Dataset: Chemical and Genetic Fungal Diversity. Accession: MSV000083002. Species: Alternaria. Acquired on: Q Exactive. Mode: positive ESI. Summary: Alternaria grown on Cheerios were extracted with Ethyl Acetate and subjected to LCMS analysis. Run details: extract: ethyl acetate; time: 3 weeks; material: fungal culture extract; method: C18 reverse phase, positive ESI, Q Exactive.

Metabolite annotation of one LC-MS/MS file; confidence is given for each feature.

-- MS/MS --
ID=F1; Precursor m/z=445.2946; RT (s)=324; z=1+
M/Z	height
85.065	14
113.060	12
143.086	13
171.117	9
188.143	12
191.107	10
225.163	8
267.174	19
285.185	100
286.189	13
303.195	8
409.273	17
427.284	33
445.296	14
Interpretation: Composition C27H41O5+; not identified further. Class: Steroids and steroid derivatives. (p = 1.00).
Annotated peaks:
  85.065 C5H9O+
  113.060 C6H9O2+
  143.086 C11H11+
  171.117 C13H15+
  191.107 C12H15O2+
  225.163 C17H21+
  267.174 C19H23O+
  285.185 C19H25O2+
  303.195 C19H27O3+
  409.273 C27H37O3+ (loss of 2 H2O)
  427.284 C27H39O4+ (loss of H2O)
  445.296 C27H41O5+ (precursor)

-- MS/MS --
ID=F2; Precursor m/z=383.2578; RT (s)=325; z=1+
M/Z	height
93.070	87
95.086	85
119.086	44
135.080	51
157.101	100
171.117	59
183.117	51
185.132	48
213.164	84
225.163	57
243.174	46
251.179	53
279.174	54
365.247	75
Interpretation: Composition C25H35O3+; not identified further. (p = 1.00).
Annotated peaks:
  93.070 C7H9+
  95.086 C7H11+
  119.086 C9H11+
  135.080 C9H11O+
  157.101 C12H13+
  171.117 C13H15+
  183.117 C14H15+
  185.132 C14H17+
  213.164 C16H21+
  225.163 C17H21+
  243.174 C17H23O+
  251.179 C19H23+
  279.174 C20H23O+
  365.247 C25H33O2+ (loss of H2O)

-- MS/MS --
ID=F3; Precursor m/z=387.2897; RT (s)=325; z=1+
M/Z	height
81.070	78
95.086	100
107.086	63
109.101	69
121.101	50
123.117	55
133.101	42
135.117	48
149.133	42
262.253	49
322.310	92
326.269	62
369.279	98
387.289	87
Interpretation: Composition C25H39O3+; not identified further. (p = 1.00).
Annotated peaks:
  81.070 C6H9+
  95.086 C7H11+
  107.086 C8H11+
  109.101 C8H13+
  123.117 C9H15+
  133.101 C10H13+
  135.117 C10H15+
  149.133 C11H17+
  369.279 C25H37O2+ (loss of H2O)
  387.289 C25H39O3+ (precursor)

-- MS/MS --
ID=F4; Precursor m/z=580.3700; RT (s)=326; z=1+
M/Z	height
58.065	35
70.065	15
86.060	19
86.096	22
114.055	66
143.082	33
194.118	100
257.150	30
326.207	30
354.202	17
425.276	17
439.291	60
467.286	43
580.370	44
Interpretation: Composition C29H50N5O7+; not identified further. Class: Peptidomimetics. (p = 1.00).
Annotated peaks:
  58.065 C3H8N+
  70.065 C4H8N+
  86.060 C4H8NO+
  86.096 C5H12N+
  114.055 C5H8NO2+
  143.082 C6H11N2O2+
  194.118 C11H16NO2+
  257.150 C12H21N2O4+
  326.207 C16H28N3O4+
  354.202 C17H28N3O5+
  425.276 C21H37N4O5+
  439.291 C22H39N4O5+
  467.286 C23H39N4O6+
  580.370 C29H50N5O7+ (precursor)

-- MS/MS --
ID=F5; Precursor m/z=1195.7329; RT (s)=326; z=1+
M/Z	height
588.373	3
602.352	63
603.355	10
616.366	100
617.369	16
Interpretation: Unassigned.

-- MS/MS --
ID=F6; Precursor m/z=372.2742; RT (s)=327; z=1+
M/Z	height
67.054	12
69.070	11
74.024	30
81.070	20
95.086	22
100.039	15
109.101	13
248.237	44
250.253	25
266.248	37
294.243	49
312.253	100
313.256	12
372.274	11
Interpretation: Composition C20H38NO5+; not identified further. Class: Carboxylic acids and derivatives. (p = 0.99).
Annotated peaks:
  67.054 C5H7+
  69.070 C5H9+
  74.024 C2H4NO2+
  81.070 C6H9+
  95.086 C7H11+
  100.039 C4H6NO2+
  109.101 C8H13+
  248.237 C17H30N+
  250.253 C17H32N+
  266.248 C17H32NO+
  294.243 C18H32NO2+ (loss of C2H6O3)
  312.253 C18H34NO3+ (loss of C2H4O2)
  372.274 C20H38NO5+ (precursor)

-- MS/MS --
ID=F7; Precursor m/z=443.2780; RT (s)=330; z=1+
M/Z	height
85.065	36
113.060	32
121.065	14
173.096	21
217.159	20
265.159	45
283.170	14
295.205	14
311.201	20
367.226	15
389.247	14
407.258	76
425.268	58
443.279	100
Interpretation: Composition C27H39O5+; not identified further. (p = 1.00).
Annotated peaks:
  85.065 C5H9O+
  113.060 C6H9O2+
  121.065 C8H9O+
  173.096 C12H13O+
  217.159 C15H21O+
  265.159 C19H21O+
  283.170 C19H23O2+
  295.205 C21H27O+
  311.201 C21H27O2+
  367.226 C24H31O3+ (loss of C3H8O2)
  389.247 C27H33O2+ (loss of 3 H2O)
  407.258 C27H35O3+ (loss of 2 H2O)
  425.268 C27H37O4+ (loss of H2O)
  443.279 C27H39O5+ (precursor)

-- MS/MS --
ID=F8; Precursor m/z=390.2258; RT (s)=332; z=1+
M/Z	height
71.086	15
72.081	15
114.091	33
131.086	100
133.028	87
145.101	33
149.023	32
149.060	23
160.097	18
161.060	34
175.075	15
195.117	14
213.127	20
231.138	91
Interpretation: Composition C22H32NO5+; not identified further. Class: Naphthofurans. (p = 1.00).
Annotated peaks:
  71.086 C5H11+
  72.081 C4H10N+
  114.091 C6H12NO+
  131.086 C10H11+
  133.028 C8H5O2+
  145.101 C11H13+
  149.023 C8H5O3+
  149.060 C9H9O2+
  160.097 C7H14NO3+
  161.060 C10H9O2+
  175.075 C11H11O2+
  195.117 C15H15+
  213.127 C15H17O+
  231.138 C15H19O2+

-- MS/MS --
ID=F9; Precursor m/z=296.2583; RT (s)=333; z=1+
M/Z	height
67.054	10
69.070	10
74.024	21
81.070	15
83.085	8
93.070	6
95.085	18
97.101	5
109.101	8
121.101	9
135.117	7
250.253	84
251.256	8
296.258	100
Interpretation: Composition C18H34NO2+; not identified further. (p = 0.99).
Annotated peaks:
  67.054 C5H7+
  69.070 C5H9+
  74.024 C2H4NO2+
  81.070 C6H9+
  83.085 C6H11+
  93.070 C7H9+
  95.085 C7H11+
  97.101 C7H13+
  109.101 C8H13+
  135.117 C10H15+
  250.253 C17H32N+ (loss of CH2O2)
  296.258 C18H34NO2+ (precursor)

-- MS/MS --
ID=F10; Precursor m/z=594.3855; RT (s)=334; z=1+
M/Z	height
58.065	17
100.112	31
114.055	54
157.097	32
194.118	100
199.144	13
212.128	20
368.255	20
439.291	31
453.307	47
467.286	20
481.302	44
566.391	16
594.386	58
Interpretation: Composition C30H52N5O7+; not identified further. Class: Peptidomimetics. (p = 1.00).
Annotated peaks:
  58.065 C3H8N+
  100.112 C6H14N+
  114.055 C5H8NO2+
  157.097 C7H13N2O2+
  194.118 C11H16NO2+
  199.144 C10H19N2O2+
  212.128 C11H18NO3+
  368.255 C19H34N3O4+
  439.291 C22H39N4O5+
  453.307 C23H41N4O5+
  467.286 C23H39N4O6+
  481.302 C24H41N4O6+
  566.391 C29H52N5O6+ (loss of CO)
  594.386 C30H52N5O7+ (precursor)

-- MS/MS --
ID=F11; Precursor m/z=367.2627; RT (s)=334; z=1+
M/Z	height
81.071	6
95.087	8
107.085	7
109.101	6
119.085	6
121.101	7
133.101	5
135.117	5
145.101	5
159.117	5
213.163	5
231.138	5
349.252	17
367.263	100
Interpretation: Composition C25H35O2+; not identified further. Class: Prenol lipids. (p = 1.00).
Annotated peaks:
  107.085 C8H11+
  109.101 C8H13+
  119.085 C9H11+
  133.101 C10H13+
  135.117 C10H15+
  145.101 C11H13+
  159.117 C12H15+
  213.163 C16H21+
  231.138 C15H19O2+
  349.252 C25H33O+ (loss of H2O)
  367.263 C25H35O2+ (precursor)

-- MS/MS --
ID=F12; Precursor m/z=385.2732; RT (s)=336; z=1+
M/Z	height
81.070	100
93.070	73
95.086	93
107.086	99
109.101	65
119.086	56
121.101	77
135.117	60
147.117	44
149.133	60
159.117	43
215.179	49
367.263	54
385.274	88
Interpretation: Composition C25H37O3+; not identified further. (p = 1.00).
Annotated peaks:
  81.070 C6H9+
  93.070 C7H9+
  95.086 C7H11+
  107.086 C8H11+
  109.101 C8H13+
  119.086 C9H11+
  135.117 C10H15+
  147.117 C11H15+
  149.133 C11H17+
  159.117 C12H15+
  215.179 C16H23+
  367.263 C25H35O2+ (loss of H2O)
  385.274 C25H37O3+ (precursor)

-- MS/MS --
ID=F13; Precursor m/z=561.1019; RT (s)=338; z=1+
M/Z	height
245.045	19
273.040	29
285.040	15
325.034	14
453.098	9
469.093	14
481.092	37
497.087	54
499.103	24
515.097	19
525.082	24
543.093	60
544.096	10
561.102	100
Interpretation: Likely formula C29H20O12 ([M+H]+, ion C29H21O12+). (p = 0.98).
Annotated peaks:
  245.045 C13H9O5+
  273.040 C14H9O6+
  285.040 C15H9O6+
  325.034 C17H9O7+
  453.098 C27H17O7+
  469.093 C27H17O8+ (loss of C2H4O4)
  481.092 C28H17O8+ (loss of CH4O4)
  497.087 C28H17O9+ (loss of CH2O2 + H2O)
  499.103 C28H19O9+ (loss of CH2O3)
  515.097 C28H19O10+ (loss of CH2O2)
  525.082 C29H17O10+ (loss of 2 H2O)
  543.093 C29H19O11+ (loss of H2O)
  561.102 C29H21O12+ (precursor)
Chance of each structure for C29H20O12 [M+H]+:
  Alternarlactone B, COc1cc(O)c2c(c1)C1=CC(=O)C3(O)Oc4c(O)cc5oc(=O)c6c(O)cc(OC)cc6c5c4C3C1(C)OC2=O, p=13%
  Verrulactone E, COc1cc(O)c2c(c1)C1=CC(=O)C3(O)c4c(OC)cc(O)c5c(=O)oc6cc(O)c(O)c(c6c45)C3C1(C)OC2=O, p=10%
  not listed, p=77%

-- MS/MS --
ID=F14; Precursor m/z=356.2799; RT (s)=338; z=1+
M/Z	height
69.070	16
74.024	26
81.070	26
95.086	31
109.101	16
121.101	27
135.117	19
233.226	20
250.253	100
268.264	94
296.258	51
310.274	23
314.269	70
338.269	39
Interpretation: Likely formula C20H37NO4 ([M+H]+, ion C20H38NO4+). (p = 0.83).
Annotated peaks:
  69.070 C5H9+
  74.024 C2H4NO2+
  81.070 C6H9+
  95.086 C7H11+
  109.101 C8H13+
  135.117 C10H15+
  233.226 C17H29+
  250.253 C17H32N+
  268.264 C17H34NO+ (loss of C3H4O3)
  296.258 C18H34NO2+ (loss of C2H4O2)
  310.274 C19H36NO2+ (loss of CH2O2)
  314.269 C18H36NO3+ (loss of C2H2O)
  338.269 C20H36NO3+ (loss of H2O)

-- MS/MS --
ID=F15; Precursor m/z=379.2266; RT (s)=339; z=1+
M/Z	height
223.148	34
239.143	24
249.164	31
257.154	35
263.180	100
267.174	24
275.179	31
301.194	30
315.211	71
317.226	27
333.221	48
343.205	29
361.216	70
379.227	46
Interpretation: Composition C25H31O3+; not identified further. (p = 0.99).
Annotated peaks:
  223.148 C17H19+
  239.143 C17H19O+
  249.164 C19H21+
  257.154 C17H21O2+
  263.180 C20H23+
  267.174 C19H23O+
  275.179 C21H23+
  301.194 C23H25+ (loss of C2H6O3)
  315.211 C24H27+ (loss of CH2O2 + H2O)
  317.226 C24H29+ (loss of CH2O3)
  333.221 C24H29O+ (loss of CH2O2)
  343.205 C25H27O+ (loss of 2 H2O)
  361.216 C25H29O2+ (loss of H2O)
  379.227 C25H31O3+ (precursor)

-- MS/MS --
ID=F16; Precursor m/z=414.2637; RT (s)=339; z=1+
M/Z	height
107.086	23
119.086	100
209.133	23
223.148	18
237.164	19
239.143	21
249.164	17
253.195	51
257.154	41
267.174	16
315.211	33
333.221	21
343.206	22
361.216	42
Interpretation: Composition C25H36NO4+; not identified further. (p = 0.90).
Annotated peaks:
  107.086 C8H11+
  119.086 C9H11+
  209.133 C16H17+
  223.148 C17H19+
  237.164 C18H21+
  239.143 C17H19O+
  249.164 C19H21+
  253.195 C19H25+
  257.154 C17H21O2+
  267.174 C19H23O+
  315.211 C24H27+ (loss of CH9NO4)
  333.221 C24H29O+ (loss of CH7NO3)
  343.206 C25H27O+ (loss of H9NO3)
  361.216 C25H29O2+ (loss of 2 H2O + NH3)

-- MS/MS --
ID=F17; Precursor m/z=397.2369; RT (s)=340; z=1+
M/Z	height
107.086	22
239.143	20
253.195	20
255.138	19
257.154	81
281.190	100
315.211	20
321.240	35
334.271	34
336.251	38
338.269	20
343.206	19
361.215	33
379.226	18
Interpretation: Composition C25H33O4+; not identified further. (p = 1.00).
Annotated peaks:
  107.086 C8H11+
  239.143 C17H19O+
  253.195 C19H25+
  255.138 C17H19O2+
  257.154 C17H21O2+
  281.190 C20H25O+
  315.211 C24H27+ (loss of CH6O4)
  343.206 C25H27O+ (loss of 3 H2O)
  361.215 C25H29O2+ (loss of 2 H2O)
  379.226 C25H31O3+ (loss of H2O)

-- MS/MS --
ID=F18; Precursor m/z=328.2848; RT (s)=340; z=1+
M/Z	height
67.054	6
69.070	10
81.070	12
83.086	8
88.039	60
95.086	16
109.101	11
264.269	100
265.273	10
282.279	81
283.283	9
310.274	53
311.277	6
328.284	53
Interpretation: Likely formula C19H37NO3 ([M+H]+, ion C19H38NO3+). (p = 0.97).
Annotated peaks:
  67.054 C5H7+
  69.070 C5H9+
  81.070 C6H9+
  83.086 C6H11+
  88.039 C3H6NO2+
  95.086 C7H11+
  109.101 C8H13+
  264.269 C18H34N+ (loss of CH2O2 + H2O)
  282.279 C18H36NO+ (loss of CH2O2)
  310.274 C19H36NO2+ (loss of H2O)
  328.284 C19H38NO3+ (precursor)

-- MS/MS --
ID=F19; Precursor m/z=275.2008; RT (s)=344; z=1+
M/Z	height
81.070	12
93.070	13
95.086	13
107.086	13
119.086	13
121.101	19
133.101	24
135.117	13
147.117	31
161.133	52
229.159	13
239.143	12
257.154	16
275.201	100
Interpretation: Composition C18H27O2+; not identified further. Class: Fatty Acyls. (p = 1.00).
Annotated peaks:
  81.070 C6H9+
  93.070 C7H9+
  95.086 C7H11+
  107.086 C8H11+
  119.086 C9H11+
  133.101 C10H13+
  135.117 C10H15+
  147.117 C11H15+
  161.133 C12H17+
  229.159 C16H21O+ (loss of C2H6O)
  275.201 C18H27O2+ (precursor)

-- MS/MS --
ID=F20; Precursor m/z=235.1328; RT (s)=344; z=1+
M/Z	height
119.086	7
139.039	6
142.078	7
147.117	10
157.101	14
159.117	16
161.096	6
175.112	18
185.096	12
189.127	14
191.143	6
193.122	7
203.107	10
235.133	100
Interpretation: Composition C14H19O3+; not identified further. Class: Pyrans. (p = 1.00).
Annotated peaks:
  119.086 C9H11+
  139.039 C7H7O3+ (loss of C7H12)
  142.078 C11H10+•
  147.117 C11H15+ (loss of C3H4O3)
  157.101 C12H13+ (loss of C2H6O3)
  159.117 C12H15+ (loss of C2H4O3)
  161.096 C11H13O+ (loss of C3H6O2)
  175.112 C12H15O+ (loss of C2H4O2)
  185.096 C13H13O+ (loss of CH6O2)
  189.127 C13H17O+ (loss of CH2O2)
  191.143 C13H19O+ (loss of CO2)
  193.122 C12H17O2+ (loss of C2H2O)
  203.107 C13H15O2+ (loss of CH4O)
  235.133 C14H19O3+ (precursor)

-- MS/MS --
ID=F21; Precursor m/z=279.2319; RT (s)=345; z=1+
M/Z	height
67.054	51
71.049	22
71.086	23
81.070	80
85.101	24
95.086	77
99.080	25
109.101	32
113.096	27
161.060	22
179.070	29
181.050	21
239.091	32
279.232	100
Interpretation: Composition C18H31O2+; not identified further. (p = 1.00).
Annotated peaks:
  67.054 C5H7+
  71.049 C4H7O+
  71.086 C5H11+
  81.070 C6H9+
  85.101 C6H13+
  95.086 C7H11+
  99.080 C6H11O+
  109.101 C8H13+
  113.096 C7H13O+
  279.232 C18H31O2+ (precursor)

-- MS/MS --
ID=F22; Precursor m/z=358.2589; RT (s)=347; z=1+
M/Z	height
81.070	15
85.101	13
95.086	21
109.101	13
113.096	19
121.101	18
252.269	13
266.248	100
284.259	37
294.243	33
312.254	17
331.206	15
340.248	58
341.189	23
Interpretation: Likely formula C19H35NO5 ([M+H]+, ion C19H36NO5+). (p = 0.97).
Annotated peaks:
  81.070 C6H9+
  85.101 C6H13+
  95.086 C7H11+
  109.101 C8H13+
  113.096 C7H13O+
  252.269 C17H34N+
  266.248 C17H32NO+ (loss of C2H4O4)
  284.259 C17H34NO2+ (loss of C2H2O3)
  294.243 C18H32NO2+ (loss of CH2O2 + H2O)
  312.254 C18H34NO3+ (loss of CH2O2)
  340.248 C19H34NO4+ (loss of H2O)

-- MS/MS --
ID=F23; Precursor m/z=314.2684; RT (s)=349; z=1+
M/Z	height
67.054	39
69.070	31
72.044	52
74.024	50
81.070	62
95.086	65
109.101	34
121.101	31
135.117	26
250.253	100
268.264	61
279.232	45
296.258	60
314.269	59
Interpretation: Composition C18H36NO3+; not identified further. (p = 1.00).
Annotated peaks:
  67.054 C5H7+
  69.070 C5H9+
  72.044 C3H6NO+
  74.024 C2H4NO2+
  81.070 C6H9+
  95.086 C7H11+
  109.101 C8H13+
  135.117 C10H15+
  250.253 C17H32N+ (loss of CH2O2 + H2O)
  268.264 C17H34NO+ (loss of CH2O2)
  279.232 C18H31O2+ (loss of H2O + NH3)
  296.258 C18H34NO2+ (loss of H2O)
  314.269 C18H36NO3+ (precursor)

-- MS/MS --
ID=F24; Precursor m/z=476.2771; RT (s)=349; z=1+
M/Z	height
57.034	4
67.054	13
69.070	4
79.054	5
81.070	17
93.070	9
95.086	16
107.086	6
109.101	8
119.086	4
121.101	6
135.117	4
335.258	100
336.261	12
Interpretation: Lipid: LPE 18:3 (C23H42NO7P, [M+H]+).
Annotated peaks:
  57.034 C3H5O+
  67.054 C5H7+
  69.070 C5H9+
  79.054 C6H7+
  81.070 C6H9+
  93.070 C7H9+
  95.086 C7H11+
  107.086 C8H11+
  109.101 C8H13+
  119.086 C9H11+
  135.117 C10H15+
  335.258 C21H35O3+

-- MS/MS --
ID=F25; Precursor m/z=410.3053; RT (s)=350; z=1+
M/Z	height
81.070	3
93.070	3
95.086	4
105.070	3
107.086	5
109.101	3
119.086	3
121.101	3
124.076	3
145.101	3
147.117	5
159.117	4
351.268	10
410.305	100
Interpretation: Composition C27H40NO2+; not identified further. (p = 0.93).
Annotated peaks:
  81.070 C6H9+
  93.070 C7H9+
  95.086 C7H11+
  105.070 C8H9+
  107.086 C8H11+
  109.101 C8H13+
  119.086 C9H11+
  124.076 C7H10NO+
  145.101 C11H13+
  147.117 C11H15+
  159.117 C12H15+
  351.268 C25H35O+ (loss of C2H5NO)
  410.305 C27H40NO2+ (precursor)

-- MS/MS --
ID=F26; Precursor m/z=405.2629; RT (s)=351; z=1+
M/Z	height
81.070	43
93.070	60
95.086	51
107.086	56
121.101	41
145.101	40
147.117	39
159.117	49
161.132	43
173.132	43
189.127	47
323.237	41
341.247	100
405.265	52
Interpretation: Likely formula C24H36O5 ([M+H]+, ion C24H37O5+). (p = 0.84).
Annotated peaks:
  81.070 C6H9+
  93.070 C7H9+
  95.086 C7H11+
  107.086 C8H11+
  145.101 C11H13+
  147.117 C11H15+
  159.117 C12H15+
  161.132 C12H17+
  173.132 C13H17+
  189.127 C13H17O+
  323.237 C23H31O+ (loss of CH6O4)
  341.247 C23H33O2+ (loss of CH2O2 + H2O)
  405.265 C24H37O5+ (precursor)
Chance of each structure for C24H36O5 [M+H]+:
  CC(CC(O)C(=O)O)C1CCC2C3C(=O)CC4CC(=O)CCC4(C)C3CCC12C, p=18%
  C=C1C(C)CC23OC(=O)C4(C)C(=O)C(C)C(OC42)C(C)CC(C)CCCC3C1O, p=4%
  not listed, p=78%

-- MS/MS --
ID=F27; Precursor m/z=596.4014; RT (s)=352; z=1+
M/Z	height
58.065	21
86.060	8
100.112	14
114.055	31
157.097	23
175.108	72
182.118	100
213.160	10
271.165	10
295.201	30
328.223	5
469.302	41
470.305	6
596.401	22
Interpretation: Likely formula C30H53N5O7 ([M+H]+, ion C30H54N5O7+). Class: Peptidomimetics. (p = 0.99).
Annotated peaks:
  58.065 C3H8N+
  86.060 C4H8NO+
  100.112 C6H14N+
  114.055 C5H8NO2+
  157.097 C7H13N2O2+
  175.108 C7H15N2O3+
  182.118 C10H16NO2+
  213.160 C11H21N2O2+
  271.165 C13H23N2O4+
  295.201 C16H27N2O3+
  328.223 C16H30N3O4+
  469.302 C23H41N4O6+
  596.401 C30H54N5O7+ (precursor)

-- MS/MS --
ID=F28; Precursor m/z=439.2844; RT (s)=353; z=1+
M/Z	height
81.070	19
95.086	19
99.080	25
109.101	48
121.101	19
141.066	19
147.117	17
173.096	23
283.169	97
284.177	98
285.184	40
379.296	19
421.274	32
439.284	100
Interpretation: Composition C28H39O4+; not identified further. (p = 0.99).
Annotated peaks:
  81.070 C6H9+
  95.086 C7H11+
  99.080 C6H11O+
  109.101 C8H13+
  147.117 C11H15+
  173.096 C12H13O+
  283.169 C19H23O2+
  284.177 C19H24O2+•
  421.274 C28H37O3+ (loss of H2O)
  439.284 C28H39O4+ (precursor)

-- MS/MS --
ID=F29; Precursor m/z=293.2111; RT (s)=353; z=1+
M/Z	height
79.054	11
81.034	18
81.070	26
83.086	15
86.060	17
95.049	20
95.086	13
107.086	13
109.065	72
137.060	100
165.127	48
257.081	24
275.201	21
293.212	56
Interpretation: Composition C18H29O3+; not identified further. May be an in-source fragment. (p = 0.99).
Annotated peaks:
  79.054 C6H7+
  81.034 C5H5O+
  81.070 C6H9+
  83.086 C6H11+
  95.049 C6H7O+
  95.086 C7H11+
  107.086 C8H11+
  109.065 C7H9O+
  137.060 C8H9O2+
  165.127 C11H17O+
  275.201 C18H27O2+ (loss of H2O)
  293.212 C18H29O3+ (precursor)

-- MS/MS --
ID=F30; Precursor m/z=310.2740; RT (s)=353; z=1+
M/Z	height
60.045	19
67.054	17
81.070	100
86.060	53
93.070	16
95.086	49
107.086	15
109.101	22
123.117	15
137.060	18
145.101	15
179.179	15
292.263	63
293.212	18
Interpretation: Composition C19H36NO2+; not identified further. (p = 1.00).
Annotated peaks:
  60.045 C2H6NO+
  67.054 C5H7+
  81.070 C6H9+
  86.060 C4H8NO+
  93.070 C7H9+
  95.086 C7H11+
  107.086 C8H11+
  109.101 C8H13+
  123.117 C9H15+
  137.060 C8H9O2+
  145.101 C11H13+
  179.179 C13H23+
  292.263 C19H34NO+ (loss of H2O)
